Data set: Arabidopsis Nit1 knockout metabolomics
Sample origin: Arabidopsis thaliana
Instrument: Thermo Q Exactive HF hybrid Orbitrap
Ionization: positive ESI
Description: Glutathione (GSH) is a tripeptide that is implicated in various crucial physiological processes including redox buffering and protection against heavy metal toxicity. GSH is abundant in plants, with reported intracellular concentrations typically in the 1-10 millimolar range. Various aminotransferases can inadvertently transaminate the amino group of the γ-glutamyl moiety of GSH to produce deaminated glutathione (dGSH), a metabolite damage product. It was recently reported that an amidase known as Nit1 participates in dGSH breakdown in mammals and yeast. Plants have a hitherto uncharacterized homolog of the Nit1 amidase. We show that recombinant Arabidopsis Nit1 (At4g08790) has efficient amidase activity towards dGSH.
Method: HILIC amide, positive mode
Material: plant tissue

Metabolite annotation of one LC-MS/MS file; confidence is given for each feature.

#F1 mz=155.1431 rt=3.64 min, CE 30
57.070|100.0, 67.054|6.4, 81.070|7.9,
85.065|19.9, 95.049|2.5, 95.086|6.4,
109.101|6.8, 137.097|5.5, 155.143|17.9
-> C10H19O+; most likely C10H18O as [M+H]+. No structure assigned. Confidence 0.83.
Peak assignments: 57.070 = C4H9+; 67.054 = C5H7+; 81.070 = C6H9+; 85.065 = C5H9O+; 95.086 = C7H11+; 109.101 = C8H13+; 155.143 = precursor

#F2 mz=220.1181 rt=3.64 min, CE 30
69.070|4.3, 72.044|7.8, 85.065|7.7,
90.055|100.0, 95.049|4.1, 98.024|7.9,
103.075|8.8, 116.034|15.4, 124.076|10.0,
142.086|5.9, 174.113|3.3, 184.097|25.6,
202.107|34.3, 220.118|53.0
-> C9H17NO5, seen as [M+H]+. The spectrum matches pantothenic acid, C(C)(C)(CO)C(O)C(=O)NCCC(=O)O (MSI level 2).
Peak assignments: 69.070 = C5H9+; 72.044 = C3H6NO+; 85.065 = C5H9O+; 90.055 = C3H8NO2+; 95.049 = C6H7O+; 98.024 = C4H4NO2+; 103.075 = C5H11O2+ (piece *C(O)C(C)(C)CO); 116.034 = C4H6NO3+ (piece *C(=O)NCCC(=O)O); 124.076 = C7H10NO+; 142.086 = C7H12NO2+; 174.113 = C8H16NO3+; 184.097 = C9H14NO3+; 202.107 = C9H16NO4+; 220.118 = precursor

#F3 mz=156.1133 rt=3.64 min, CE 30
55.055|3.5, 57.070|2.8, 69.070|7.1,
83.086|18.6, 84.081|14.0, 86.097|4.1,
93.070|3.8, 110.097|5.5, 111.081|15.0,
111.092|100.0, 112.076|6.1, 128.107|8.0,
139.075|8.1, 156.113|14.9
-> C7H14N3O+; most likely C7H13N3O as [M+H]+. No structure assigned. Class: Carboxylic acids and derivatives. Confidence 0.70.
Peak assignments: 69.070 = C5H9+; 83.086 = C6H11+; 84.081 = C5H10N+; 86.097 = C5H12N+; 111.092 = C6H11N2+; 112.076 = C6H10NO+; 156.113 = precursor

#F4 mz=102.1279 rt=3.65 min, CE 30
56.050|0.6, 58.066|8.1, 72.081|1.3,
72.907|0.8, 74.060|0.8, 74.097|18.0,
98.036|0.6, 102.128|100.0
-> C6H16N+; most likely C6H15N as [M+H]+. No structure assigned. Class: Organonitrogen compounds. Confidence 0.92.
Candidates for C6H15N [M+H]+, with the chance of each: 0.45 Triethylamine, CCN(CC)CC; 0.55 none of these
Peak assignments: 58.066 = C3H8N+; 72.081 = C4H10N+; 74.097 = C4H12N+; 102.128 = precursor

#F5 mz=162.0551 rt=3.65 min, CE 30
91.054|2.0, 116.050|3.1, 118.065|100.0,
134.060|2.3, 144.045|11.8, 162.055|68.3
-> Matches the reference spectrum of Indole-3-carboxylic acid. Formula C9H7NO2, ion [M+H]+, structure O=C(O)c1c[nH]c2ccccc12.
Peak assignments: 91.054 = C7H7+; 116.050 = C8H6N+; 118.065 = C8H8N+; 134.060 = C8H8NO+; 144.045 = C9H6NO+; 162.055 = precursor

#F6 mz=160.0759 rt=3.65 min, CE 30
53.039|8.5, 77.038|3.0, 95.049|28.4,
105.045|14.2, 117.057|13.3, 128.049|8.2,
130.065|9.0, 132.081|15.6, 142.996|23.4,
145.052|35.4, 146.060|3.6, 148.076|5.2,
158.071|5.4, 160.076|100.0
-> The ion is C10H10NO+. Confidence 0.99.
Peak assignments: 53.039 = C4H5+; 77.038 = C6H5+; 95.049 = C6H7O+; 117.057 = C8H7N+•; 128.049 = C9H6N+; 130.065 = C9H8N+; 132.081 = C9H10N+; 145.052 = C9H7NO+•; 146.060 = C9H8NO+

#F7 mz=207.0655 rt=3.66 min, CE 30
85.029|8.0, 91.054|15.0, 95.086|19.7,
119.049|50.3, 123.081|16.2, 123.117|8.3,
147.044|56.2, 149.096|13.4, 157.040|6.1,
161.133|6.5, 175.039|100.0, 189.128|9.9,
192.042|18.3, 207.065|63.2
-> The ion is C11H11O4+. Confidence 1.00.
Peak assignments: 85.029 = C4H5O2+; 91.054 = C7H7+; 119.049 = C8H7O+; 123.081 = C8H11O+; 147.044 = C9H7O2+; 175.039 = C10H7O3+; 192.042 = C10H8O4+•; 207.065 = precursor

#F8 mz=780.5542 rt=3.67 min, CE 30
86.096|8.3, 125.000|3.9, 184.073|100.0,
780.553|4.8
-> PC 36:5, C44H78NO8P, [M+H]+; phosphatidylcholine by its class-specific fragments.
Peak assignments: 86.096 = C5H12N+; 184.073 = C5H15NO4P+; 780.553 = precursor

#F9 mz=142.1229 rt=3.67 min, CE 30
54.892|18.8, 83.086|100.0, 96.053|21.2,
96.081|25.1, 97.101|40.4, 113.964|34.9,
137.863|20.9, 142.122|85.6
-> The ion is C8H16NO+. Confidence 0.98.
Candidates for C8H17NO2 [M+H-H2O]+, with the chance of each: 0.17 Pregabalin, CC(C)CC(CN)CC(=O)O; 0.83 none of these
Peak assignments: 83.086 = C6H11+; 96.081 = C6H10N+; 97.101 = C7H13+; 142.122 = precursor

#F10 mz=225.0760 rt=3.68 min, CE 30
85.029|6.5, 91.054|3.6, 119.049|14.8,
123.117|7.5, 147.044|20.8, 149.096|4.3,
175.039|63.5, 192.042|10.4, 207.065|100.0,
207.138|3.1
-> Neutral formula C11H12O5 ([M+H]+); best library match Sinapic acid, SMILES COc1cc(C=CC(=O)O)cc(OC)c1O.
Peak assignments: 91.054 = C7H7+ benzyl/tropylium; 119.049 = C8H7O+; 147.044 = C9H7O2+ coumaroyl acylium; 175.039 = C10H7O3+; 192.042 = C10H8O4+•; 207.065 = C11H11O4+

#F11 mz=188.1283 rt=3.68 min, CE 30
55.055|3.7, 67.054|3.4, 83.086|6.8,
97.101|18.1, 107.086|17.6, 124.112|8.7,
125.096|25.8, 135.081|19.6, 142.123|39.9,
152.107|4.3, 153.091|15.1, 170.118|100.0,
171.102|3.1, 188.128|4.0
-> C9H18NO3+; most likely C9H17NO3 as [M+H]+. No structure assigned. Class: Fatty Acyls. Confidence 0.98.
Candidates for C9H17NO3 [M+H]+, with the chance of each: 0.35 9-amino-9-oxononanoic acid, NC(=O)CCCCCCCC(=O)O; 0.07 8-amino-7-oxononanoic acid, CC(N)C(=O)CCCCCC(=O)O; 0.05 8-amino-2-methyl-8-oxooctanoic acid, CC(CCCCCC(N)=O)C(=O)O; 0.53 none of these
Peak assignments: 83.086 = C6H11+; 97.101 = C7H13+; 107.086 = C8H11+; 124.112 = C8H14N+; 125.096 = C8H13O+; 135.081 = C9H11O+; 142.123 = C8H16NO+; 152.107 = C9H14NO+; 153.091 = C9H13O2+; 170.118 = C9H16NO2+; 188.128 = precursor

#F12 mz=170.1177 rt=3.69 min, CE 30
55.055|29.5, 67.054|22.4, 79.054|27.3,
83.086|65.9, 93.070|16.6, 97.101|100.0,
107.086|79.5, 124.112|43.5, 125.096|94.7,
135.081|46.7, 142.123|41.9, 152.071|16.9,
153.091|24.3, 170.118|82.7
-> The ion is C9H16NO2+. Confidence 1.00.
Peak assignments: 55.055 = C4H7+; 67.054 = C5H7+; 79.054 = C6H7+; 83.086 = C6H11+; 93.070 = C7H9+; 97.101 = C7H13+; 107.086 = C8H11+; 124.112 = C8H14N+; 125.096 = C8H13O+; 135.081 = C9H11O+; 142.123 = C8H16NO+; 153.091 = C9H13O2+; 170.118 = precursor

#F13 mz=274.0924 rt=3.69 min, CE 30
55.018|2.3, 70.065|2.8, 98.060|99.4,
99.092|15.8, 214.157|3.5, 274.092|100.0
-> Formula C11H15NO7 ([M+H]+), rings plus double bonds: 5. No structure assigned.
Peak assignments: 98.060 = C5H8NO+; 274.092 = precursor

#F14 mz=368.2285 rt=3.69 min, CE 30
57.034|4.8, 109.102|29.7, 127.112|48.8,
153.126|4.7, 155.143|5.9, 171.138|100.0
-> C16H34NO8+; most likely C16H30O8 as [M+NH4]+. No structure assigned. Confidence 0.96.
Peak assignments: 57.034 = C3H5O+; 109.102 = C8H13+; 127.112 = C8H15O+; 155.143 = C10H19O+; 171.138 = C10H19O2+

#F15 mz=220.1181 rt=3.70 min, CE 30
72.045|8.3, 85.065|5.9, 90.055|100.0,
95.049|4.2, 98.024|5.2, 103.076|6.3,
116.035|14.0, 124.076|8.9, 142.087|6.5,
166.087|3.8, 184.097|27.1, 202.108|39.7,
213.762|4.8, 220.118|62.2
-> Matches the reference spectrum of pantothenic acid. Formula C9H17NO5, ion [M+H]+, structure CC(C)(CO)C(O)C(=O)NCCC(=O)O.
Peak assignments: 72.045 = C3H6NO+; 85.065 = C5H9O+; 90.055 = C3H8NO2+; 95.049 = C6H7O+; 98.024 = C4H4NO2+; 103.076 = C5H11O2+ (piece *C(O)C(C)(C)CO); 116.035 = C4H6NO3+ (piece *C(=O)NCCC(=O)O); 124.076 = C7H10NO+; 142.087 = C7H12NO2+; 166.087 = C9H12NO2+; 184.097 = C9H14NO3+; 202.108 = C9H16NO4+; 220.118 = precursor

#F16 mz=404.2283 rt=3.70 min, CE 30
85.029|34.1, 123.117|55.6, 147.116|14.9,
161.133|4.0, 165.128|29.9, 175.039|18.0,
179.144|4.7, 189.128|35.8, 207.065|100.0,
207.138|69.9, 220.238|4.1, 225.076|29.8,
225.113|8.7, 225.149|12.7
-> C19H34NO8+; most likely C19H30O8 as [M+NH4]+. No structure assigned. Confidence 0.97.
Peak assignments: 85.029 = C4H5O2+; 123.117 = C9H15+; 147.116 = C11H15+; 161.133 = C12H17+; 165.128 = C11H17O+; 175.039 = C10H7O3+; 179.144 = C12H19O+; 189.128 = C13H17O+; 207.065 = C11H11O4+; 207.138 = C13H19O2+; 225.113 = C12H17O4+; 225.149 = C13H21O3+

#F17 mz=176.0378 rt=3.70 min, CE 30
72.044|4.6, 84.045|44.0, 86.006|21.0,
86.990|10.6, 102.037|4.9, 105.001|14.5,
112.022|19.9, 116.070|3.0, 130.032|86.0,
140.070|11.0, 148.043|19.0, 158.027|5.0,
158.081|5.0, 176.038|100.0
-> The ion is C6H10NO3S+. Confidence 1.00.
Candidates, with the chance of each: 0.35 2-acetyl-1,3-thiazolidine-4-carboxylic acid, CC(=O)C1NC(C(=O)O)CS1 as [M+H]+; 0.04 2-(1,2-dihydroxyethyl)-1,3-thiazolidine-4-carboxylic acid, O=C(O)C1CSC(C(O)CO)N1 as [M+H-H2O]+; 0.03 O=CCC1NC(C(=O)O)CS1 as [M+H]+ (in silico); 0.58 none of these
Peak assignments: 72.044 = C3H6NO+; 84.045 = C4H6NO+; 86.006 = C3H4NS+; 86.990 = C3H3OS+; 102.037 = C4H8NS+; 105.001 = C3H5O2S+; 112.022 = C5H6NS+; 130.032 = C5H8NOS+; 148.043 = C5H10NO2S+; 158.027 = C6H8NO2S+; 176.038 = precursor

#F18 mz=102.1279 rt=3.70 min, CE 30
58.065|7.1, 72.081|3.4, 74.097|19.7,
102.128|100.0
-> C6H16N+; most likely C6H15N as [M+H]+. No structure assigned. Class: Organonitrogen compounds. Confidence 0.92.
Candidates for C6H15N [M+H]+, with the chance of each: 0.45 Triethylamine, CCN(CC)CC; 0.55 none of these
Peak assignments: 58.065 = C3H8N+; 72.081 = C4H10N+; 74.097 = C4H12N+; 102.128 = precursor

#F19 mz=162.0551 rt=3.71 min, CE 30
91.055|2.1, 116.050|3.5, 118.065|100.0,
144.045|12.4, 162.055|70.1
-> [M+H]+, C9H7NO2, O=C(O)c1c[nH]c2ccccc12, Indole-3-carboxylic acid [level 2]. Belongs to Indoles and derivatives.
Peak assignments: 91.055 = C7H7+; 116.050 = C8H6N+; 118.065 = C8H8N+; 144.045 = C9H6NO+; 162.055 = precursor

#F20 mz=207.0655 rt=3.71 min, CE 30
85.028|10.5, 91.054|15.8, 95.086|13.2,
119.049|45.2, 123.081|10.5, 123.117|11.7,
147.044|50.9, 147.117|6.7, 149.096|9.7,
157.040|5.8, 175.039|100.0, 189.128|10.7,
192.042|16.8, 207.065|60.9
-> The ion is C11H11O4+. Confidence 1.00.
Peak assignments: 85.028 = C4H5O2+; 91.054 = C7H7+; 119.049 = C8H7O+; 123.081 = C8H11O+; 147.044 = C9H7O2+; 175.039 = C10H7O3+; 192.042 = C10H8O4+•; 207.065 = precursor

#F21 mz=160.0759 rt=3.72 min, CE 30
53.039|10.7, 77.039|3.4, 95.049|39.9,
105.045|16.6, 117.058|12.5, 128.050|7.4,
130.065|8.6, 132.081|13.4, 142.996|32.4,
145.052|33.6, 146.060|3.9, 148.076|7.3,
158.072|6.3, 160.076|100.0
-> The ion is C10H10NO+. Confidence 0.99.
Peak assignments: 53.039 = C4H5+; 77.039 = C6H5+; 95.049 = C6H7O+; 117.058 = C8H7N+•; 128.050 = C9H6N+; 130.065 = C9H8N+; 132.081 = C9H10N+; 145.052 = C9H7NO+•; 146.060 = C9H8NO+

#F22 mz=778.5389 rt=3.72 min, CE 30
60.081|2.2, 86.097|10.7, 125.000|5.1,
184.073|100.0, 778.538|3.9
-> [M+H]+ of PC 36:6, C44H76NO8P (rule-based lipid annotation).
Peak assignments: 86.097 = C5H12N+; 125.000 = C2H6O4P+; 184.073 = C5H15NO4P+; 778.538 = precursor

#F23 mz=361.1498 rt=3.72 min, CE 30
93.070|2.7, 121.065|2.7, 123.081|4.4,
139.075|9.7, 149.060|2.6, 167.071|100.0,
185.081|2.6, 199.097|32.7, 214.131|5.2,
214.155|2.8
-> C16H25O9+; most likely C16H24O9 as [M+H]+. No structure assigned. Confidence 0.97.
Candidates for C16H24O9 [M+H]+, with the chance of each: 0.13 COC(=O)C1=COC(OC2OC(CO)C(O)C(O)C2O)C2CCCC12 (in silico); 0.87 none of these
Peak assignments: 123.081 = C8H11O+; 139.075 = C8H11O2+; 167.071 = C9H11O3+; 199.097 = C10H15O4+

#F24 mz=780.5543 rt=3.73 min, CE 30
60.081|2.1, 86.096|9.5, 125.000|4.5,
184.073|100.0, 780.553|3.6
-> PC 36:5, C44H78NO8P, [M+H]+; phosphatidylcholine by its class-specific fragments.
Peak assignments: 86.096 = C5H12N+; 125.000 = C2H6O4P+; 184.073 = C5H15NO4P+; 780.553 = precursor

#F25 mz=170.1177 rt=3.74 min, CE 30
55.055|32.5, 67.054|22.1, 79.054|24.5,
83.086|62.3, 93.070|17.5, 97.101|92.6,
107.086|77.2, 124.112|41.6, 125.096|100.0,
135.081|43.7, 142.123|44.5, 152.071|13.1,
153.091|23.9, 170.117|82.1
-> The ion is C9H16NO2+. Confidence 1.00.
Peak assignments: 55.055 = C4H7+; 67.054 = C5H7+; 79.054 = C6H7+; 83.086 = C6H11+; 93.070 = C7H9+; 97.101 = C7H13+; 107.086 = C8H11+; 124.112 = C8H14N+; 125.096 = C8H13O+; 135.081 = C9H11O+; 142.123 = C8H16NO+; 153.091 = C9H13O2+; 170.117 = precursor

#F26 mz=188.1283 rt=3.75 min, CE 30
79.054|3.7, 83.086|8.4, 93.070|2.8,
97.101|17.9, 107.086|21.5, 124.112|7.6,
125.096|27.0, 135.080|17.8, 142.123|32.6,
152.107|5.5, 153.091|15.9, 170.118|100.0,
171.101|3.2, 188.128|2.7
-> C9H18NO3+; most likely C9H17NO3 as [M+H]+. No structure assigned. Confidence 0.98.
Candidates for C9H17NO3 [M+H]+, with the chance of each: 0.35 9-amino-9-oxononanoic acid, NC(=O)CCCCCCCC(=O)O; 0.07 8-amino-7-oxononanoic acid, CC(N)C(=O)CCCCCC(=O)O; 0.05 8-amino-2-methyl-8-oxooctanoic acid, CC(CCCCCC(N)=O)C(=O)O; 0.53 none of these
Peak assignments: 83.086 = C6H11+; 97.101 = C7H13+; 107.086 = C8H11+; 124.112 = C8H14N+; 125.096 = C8H13O+; 135.080 = C9H11O+; 142.123 = C8H16NO+; 152.107 = C9H14NO+; 153.091 = C9H13O2+; 170.118 = C9H16NO2+; 188.128 = precursor

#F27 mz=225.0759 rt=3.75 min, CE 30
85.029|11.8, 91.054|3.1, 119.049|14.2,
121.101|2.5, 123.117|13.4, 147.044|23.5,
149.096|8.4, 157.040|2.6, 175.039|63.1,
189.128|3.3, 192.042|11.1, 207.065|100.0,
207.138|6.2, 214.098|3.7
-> C11H12O5, seen as [M+H]+. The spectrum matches Sinapic acid, COc1cc(C=CC(=O)O)cc(OC)c1O (MSI level 2).
Peak assignments: 91.054 = C7H7+ benzyl/tropylium; 119.049 = C8H7O+; 147.044 = C9H7O2+ coumaroyl acylium; 175.039 = C10H7O3+; 192.042 = C10H8O4+•; 207.065 = C11H11O4+

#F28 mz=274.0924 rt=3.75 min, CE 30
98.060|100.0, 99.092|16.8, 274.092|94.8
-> Formula only (level 4): C11H15NO7, [M+H]+.
Peak assignments: 98.060 = C5H8NO+; 274.092 = precursor

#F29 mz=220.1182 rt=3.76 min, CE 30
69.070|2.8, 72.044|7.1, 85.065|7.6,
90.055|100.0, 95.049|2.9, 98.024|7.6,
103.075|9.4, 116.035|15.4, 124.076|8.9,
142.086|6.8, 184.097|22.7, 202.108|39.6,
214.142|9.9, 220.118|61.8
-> Putatively pantothenic acid (C9H17NO5, [M+H]+): CC(C)(CO)C(O)C(=O)NCCC(=O)O. Belongs to Organooxygen compounds.
Peak assignments: 69.070 = C5H9+; 72.044 = C3H6NO+; 85.065 = C5H9O+; 90.055 = C3H8NO2+; 95.049 = C6H7O+; 98.024 = C4H4NO2+; 103.075 = C5H11O2+ (piece *C(O)C(C)(C)CO); 116.035 = C4H6NO3+ (piece *C(=O)NCCC(=O)O); 124.076 = C7H10NO+; 142.086 = C7H12NO2+; 184.097 = C9H14NO3+; 202.108 = C9H16NO4+; 220.118 = precursor

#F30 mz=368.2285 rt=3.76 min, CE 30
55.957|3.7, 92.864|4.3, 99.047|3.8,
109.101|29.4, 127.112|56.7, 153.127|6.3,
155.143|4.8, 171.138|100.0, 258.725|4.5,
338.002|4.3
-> C16H34NO8+; most likely C16H30O8 as [M+NH4]+. No structure assigned. Confidence 0.96.
Peak assignments: 109.101 = C8H13+; 127.112 = C8H15O+; 153.127 = C10H17O+; 155.143 = C10H19O+; 171.138 = C10H19O2+

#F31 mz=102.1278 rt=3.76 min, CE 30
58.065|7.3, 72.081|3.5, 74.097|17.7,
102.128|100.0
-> C6H16N+; most likely C6H15N as [M+H]+. No structure assigned. Class: Organonitrogen compounds. Confidence 0.92.
Candidates for C6H15N [M+H]+, with the chance of each: 0.45 Triethylamine, CCN(CC)CC; 0.55 none of these
Peak assignments: 58.065 = C3H8N+; 72.081 = C4H10N+; 74.097 = C4H12N+; 102.128 = precursor

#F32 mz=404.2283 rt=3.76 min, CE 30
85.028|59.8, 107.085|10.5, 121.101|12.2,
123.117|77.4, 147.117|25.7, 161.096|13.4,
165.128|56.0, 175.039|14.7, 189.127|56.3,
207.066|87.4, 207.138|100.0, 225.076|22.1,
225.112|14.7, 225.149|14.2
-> C19H34NO8+; most likely C19H30O8 as [M+NH4]+. No structure assigned. Confidence 0.98.
Peak assignments: 85.028 = C4H5O2+; 107.085 = C8H11+; 121.101 = C9H13+; 123.117 = C9H15+; 147.117 = C11H15+; 161.096 = C11H13O+; 165.128 = C11H17O+; 175.039 = C10H7O3+; 189.127 = C13H17O+; 207.066 = C11H11O4+; 207.138 = C13H19O2+; 225.112 = C12H17O4+; 225.149 = C13H21O3+

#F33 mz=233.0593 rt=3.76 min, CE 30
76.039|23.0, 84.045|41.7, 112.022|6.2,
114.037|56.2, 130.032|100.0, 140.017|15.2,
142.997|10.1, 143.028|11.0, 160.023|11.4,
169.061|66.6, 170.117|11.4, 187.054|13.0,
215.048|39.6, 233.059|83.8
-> The ion is C8H13N2O4S+. Class: Carboxylic acids and derivatives. Confidence 0.99.
Peak assignments: 76.039 = C2H6NO2+; 84.045 = C4H6NO+; 112.022 = C5H6NS+; 114.037 = C5H8NS+; 130.032 = C5H8NOS+; 140.017 = C6H6NOS+; 143.028 = C5H7N2OS+; 169.061 = C7H9N2O3+; 187.054 = C7H11N2O2S+; 215.048 = C8H11N2O3S+; 233.059 = precursor
